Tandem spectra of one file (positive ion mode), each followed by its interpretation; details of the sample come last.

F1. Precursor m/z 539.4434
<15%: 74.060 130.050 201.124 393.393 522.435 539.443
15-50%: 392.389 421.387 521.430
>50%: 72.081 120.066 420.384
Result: Likely formula C31H58N2O5 ([M+H]+, ion C31H59N2O5+). Likely class: Carboxylic acids and derivatives. RT = 972 s.
Assigned peaks: 72.081 C4H10N+; 74.060 C3H8NO+; 120.066 C4H10NO3+; 130.050 C5H8NO3+; 201.124 C9H17N2O3+; 392.389 C26H50NO+; 420.384 C27H50NO2+; 521.430 C31H57N2O4+; 539.443 C31H59N2O5+ precursor
Possible structures for C31H58N2O5 [M+H]+ (probability): CCCCCCCCC=CCCCCCCCCCCCC(=O)NC(C(=O)NC(C(=O)O)C(C)O)C(C)C (in silico), p=9%; CCCCCCCCC=CCCCCCCCCCCCC(=O)NC(C(=O)NC(C(=O)O)C(C)C)C(C)O (in silico), p=7%; something else, p=84%

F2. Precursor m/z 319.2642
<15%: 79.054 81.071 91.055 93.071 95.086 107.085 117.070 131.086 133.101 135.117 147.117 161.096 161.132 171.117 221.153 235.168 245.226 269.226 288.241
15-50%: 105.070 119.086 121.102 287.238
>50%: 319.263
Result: The ion is C21H35O2+. RT = 976 s.
Assigned peaks: 79.054 C6H7+; 81.071 C6H9+; 91.055 C7H7+; 93.071 C7H9+; 95.086 C7H11+; 105.070 C8H9+; 107.085 C8H11+; 117.070 C9H9+; 119.086 C9H11+; 121.102 C9H13+; 131.086 C10H11+; 133.101 C10H13+; 135.117 C10H15+; 147.117 C11H15+; 161.096 C11H13O+; 161.132 C12H17+; 171.117 C13H15+; 221.153 C14H21O2+; 245.226 C18H29+; 269.226 C20H29+; 287.238 C20H31O+; 319.263 C21H35O2+ precursor

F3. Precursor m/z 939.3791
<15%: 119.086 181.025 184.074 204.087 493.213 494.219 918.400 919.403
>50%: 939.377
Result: Unassigned. RT = 990 s

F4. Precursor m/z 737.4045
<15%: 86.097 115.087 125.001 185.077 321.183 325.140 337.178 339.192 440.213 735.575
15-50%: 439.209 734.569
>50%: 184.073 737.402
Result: Unassigned. RT = 992 s

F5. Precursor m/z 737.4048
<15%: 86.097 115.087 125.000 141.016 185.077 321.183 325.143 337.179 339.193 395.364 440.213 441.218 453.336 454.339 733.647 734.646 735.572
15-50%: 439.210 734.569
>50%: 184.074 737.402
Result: No annotation. RT = 993 s

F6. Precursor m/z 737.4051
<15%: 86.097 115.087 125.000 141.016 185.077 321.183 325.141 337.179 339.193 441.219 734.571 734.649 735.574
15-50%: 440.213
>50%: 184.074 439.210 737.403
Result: No annotation. RT = 995 s

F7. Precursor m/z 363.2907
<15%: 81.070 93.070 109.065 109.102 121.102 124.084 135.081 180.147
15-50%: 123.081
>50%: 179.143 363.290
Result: Best ion formula, uncertain: C23H39O3+. RT = 996 s.
Assigned peaks: 109.065 C7H9O+; 123.081 C8H11O+; 179.143 C12H19O+; 363.290 C23H39O3+ precursor

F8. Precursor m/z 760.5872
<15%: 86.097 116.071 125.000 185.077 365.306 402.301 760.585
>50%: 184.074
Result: Lipid: PC 34:1 (C42H82NO8P, [M+H]+). RT = 1000 s.
Assigned peaks: 184.074 C5H15NO4P+; 402.301 C25H40NO3+; 760.585 C42H83NO8P+ precursor

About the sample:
Source: Verongula (sponge)
Material: frozen sponge tissue
Method: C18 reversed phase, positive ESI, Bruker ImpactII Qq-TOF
Extract: dichloromethane-methanol (1:1)
Data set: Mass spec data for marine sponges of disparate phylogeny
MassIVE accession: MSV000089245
